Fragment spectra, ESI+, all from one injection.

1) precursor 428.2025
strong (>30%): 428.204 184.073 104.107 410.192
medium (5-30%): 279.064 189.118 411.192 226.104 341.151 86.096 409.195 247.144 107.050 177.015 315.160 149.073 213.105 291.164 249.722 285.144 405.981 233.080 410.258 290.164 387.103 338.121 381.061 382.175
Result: Best formula C18H27F2N7OS as [M+H]+; not identified further. Retention 2.7 min.
Peaks: 86.096 = C5H12N+; 104.107 = C5H14NO+; 107.050 = C7H7O+; 149.073 = C5H13N2OS+; 189.118 = C7H17N4S+; 290.164 = C16H21FN3O+; 410.192 = C18H26F2N7S+; 428.204 = C18H28F2N7OS+ (precursor)

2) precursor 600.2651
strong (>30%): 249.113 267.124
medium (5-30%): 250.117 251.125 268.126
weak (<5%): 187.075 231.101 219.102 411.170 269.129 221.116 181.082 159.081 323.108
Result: Level 3: C28H38O13 | [M+NH4]+ | Lyoniresinol 9'-glucoside or isomer | COc1cc(C2c3c(cc(OC)c(O)c3OC)CC(CO)C2COC2OC(CO)C(O)C(O)C2O)cc(OC)c1O The isomer COc1cc(C2c3cc(OC)c(OC4OC(CO)C(O)C(O)C4O)c(OC)c3CC(CO)C2CO)cc(OC)c1O fits about as well. Retention 2.8 min.
Peaks: 159.081 = C11H11O+; 187.075 = C12H11O2+; 219.102 = C13H15O3+; 221.116 = C13H17O3+; 231.101 = C14H15O3+; 249.113 = C14H17O4+; 267.124 = C14H19O5+

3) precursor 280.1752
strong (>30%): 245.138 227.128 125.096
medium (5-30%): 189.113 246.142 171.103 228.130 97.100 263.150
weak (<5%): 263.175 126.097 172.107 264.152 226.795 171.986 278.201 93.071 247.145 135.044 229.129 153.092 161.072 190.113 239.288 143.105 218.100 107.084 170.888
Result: Level 3: C12H22O6 | [M+NH4]+ | MG 9:1;O2 or isomer. Retention 3.1 min.
Peaks: 107.084 = C8H11+; 125.096 = C8H13O+; 153.092 = C9H13O2+; 227.128 = C12H19O4+; 245.138 = C12H21O5+

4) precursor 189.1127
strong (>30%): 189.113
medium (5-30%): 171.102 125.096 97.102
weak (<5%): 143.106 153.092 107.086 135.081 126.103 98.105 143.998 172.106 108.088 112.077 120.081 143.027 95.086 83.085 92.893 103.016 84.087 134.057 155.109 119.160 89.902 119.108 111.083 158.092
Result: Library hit: Azelaic acid; C9H16O4; [M+H]+; C(CCCC(=O)O)CCCC(=O)O. Retention 3.2 min.
Peaks: 83.085 = C6H11+; 97.102 = C7H13+; 107.086 = C8H11+; 125.096 = C8H13O+; 135.081 = C9H11O+; 143.106 = C8H15O2+; 153.092 = C9H13O2+; 171.102 = C9H15O3+; 189.113 = C9H17O4+ (precursor)

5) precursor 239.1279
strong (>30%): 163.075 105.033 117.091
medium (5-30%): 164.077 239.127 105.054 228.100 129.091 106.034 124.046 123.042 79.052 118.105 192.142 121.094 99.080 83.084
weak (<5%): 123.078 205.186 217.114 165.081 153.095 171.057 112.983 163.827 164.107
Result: C13H19O4+; most likely C13H18O4 as [M+H]+. No structure assigned. (p = 0.94). Retention 4.2 min.
Structure candidates for C13H18O4 [M+H]+, most likely first: 1-(2-hydroxypropoxy)propan-2-yl benzoate, CC(O)COCC(C)OC(=O)c1ccccc1 30%; 3-(3-hydroxypropoxy)propyl benzoate, O=C(OCCCOCCCO)c1ccccc1 12%; 2-(2-hydroxypropoxy)propyl benzoate, CC(O)COC(C)COC(=O)c1ccccc1 6%; 1-(1-hydroxypropan-2-yloxy)propan-2-yl benzoate, CC(CO)OCC(C)OC(=O)c1ccccc1 6%; 2-(1-hydroxypropan-2-yloxy)propyl benzoate, CC(CO)OC(C)COC(=O)c1ccccc1 3%; none of these 43%
Peaks: 83.084 = C6H11+; 99.080 = C6H11O+; 105.033 = C7H5O+; 105.054 = C4H9O3+; 117.091 = C6H13O2+; 123.042 = C7H7O2+; 129.091 = C7H13O2+; 163.075 = C10H11O2+; 239.127 = C13H19O4+ (precursor)

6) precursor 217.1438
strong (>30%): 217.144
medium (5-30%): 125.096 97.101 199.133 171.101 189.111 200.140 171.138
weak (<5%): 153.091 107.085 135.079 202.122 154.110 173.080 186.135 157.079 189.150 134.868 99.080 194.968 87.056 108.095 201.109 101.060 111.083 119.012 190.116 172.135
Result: The ion is C11H21O4+. (p = 0.98). Retention 4.4 min.
Peaks: 97.101 = C7H13+; 99.080 = C6H11O+; 101.060 = C5H9O2+; 107.085 = C8H11+; 125.096 = C8H13O+; 135.079 = C9H11O+; 153.091 = C9H13O2+; 171.101 = C9H15O3+; 171.138 = C10H19O2+; 173.080 = C8H13O4+; 189.111 = C9H17O4+; 189.150 = C10H21O3+; 199.133 = C11H19O3+; 217.144 = C11H21O4+ (precursor)

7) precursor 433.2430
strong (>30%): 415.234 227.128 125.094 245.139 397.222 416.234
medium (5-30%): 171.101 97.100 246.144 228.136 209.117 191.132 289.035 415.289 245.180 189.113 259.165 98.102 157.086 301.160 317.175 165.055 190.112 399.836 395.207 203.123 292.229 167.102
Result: Tentative composition C21H37O9+. Retention 4.5 min.
Peaks: 157.086 = C8H13O3+; 165.055 = C9H9O3+; 171.101 = C9H15O3+; 189.113 = C9H17O4+; 209.117 = C12H17O3+; 227.128 = C12H19O4+; 245.139 = C12H21O5+; 317.175 = C19H25O4+; 397.222 = C21H33O7+; 415.234 = C21H35O8+

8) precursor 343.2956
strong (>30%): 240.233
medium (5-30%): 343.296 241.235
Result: The ion is C19H39N2O3+. (p = 1.00). Retention 4.8 min.
Peaks: 240.233 = C15H30NO+; 343.296 = C19H39N2O3+ (precursor)

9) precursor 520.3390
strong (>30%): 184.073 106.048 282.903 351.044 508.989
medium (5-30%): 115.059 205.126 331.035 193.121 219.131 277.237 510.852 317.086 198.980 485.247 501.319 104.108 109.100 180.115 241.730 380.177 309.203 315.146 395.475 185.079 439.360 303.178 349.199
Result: Level 3: LPC 18:2 | C26H50NO7P | [M+H]+. Retention 5.9 min.
Peaks: 104.108 = C5H14NO+; 106.048 = C3H8NO3+; 109.100 = C8H13+; 184.073 = C5H15NO4P+; 193.121 = C12H17O2+; 198.980 = C7H4O5P+; 277.237 = C15H33O4+; 309.203 = C18H29O4+

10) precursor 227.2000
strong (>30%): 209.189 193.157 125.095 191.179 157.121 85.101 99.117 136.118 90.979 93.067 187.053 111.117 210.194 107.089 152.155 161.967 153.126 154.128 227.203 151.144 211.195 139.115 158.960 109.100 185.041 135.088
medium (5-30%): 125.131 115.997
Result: The ion is C14H27O2+. Class: Lactones. (p = 0.99). Retention 6.8 min.
Peaks: 85.101 = C6H13+; 99.117 = C7H15+; 109.100 = C8H13+; 111.117 = C8H15+; 125.095 = C8H13O+; 153.126 = C10H17O+; 157.121 = C9H17O2+; 191.179 = C14H23+; 193.157 = C13H21O+; 209.189 = C14H25O+; 227.203 = C14H27O2+ (precursor)

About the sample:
Organism or sample type: Homo sapiens
Instrument: maXis
Study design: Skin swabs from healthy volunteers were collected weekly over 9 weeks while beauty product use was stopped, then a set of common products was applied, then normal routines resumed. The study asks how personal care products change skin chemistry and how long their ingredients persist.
Run details: time: week 9; clinical group: healthy; material: skin swab, Face; method: C18 positive ESI, maXis Q-TOF; treatment: personal products resumed
Title: BP-Microbiome Skin samples 12 volunteers
MassIVE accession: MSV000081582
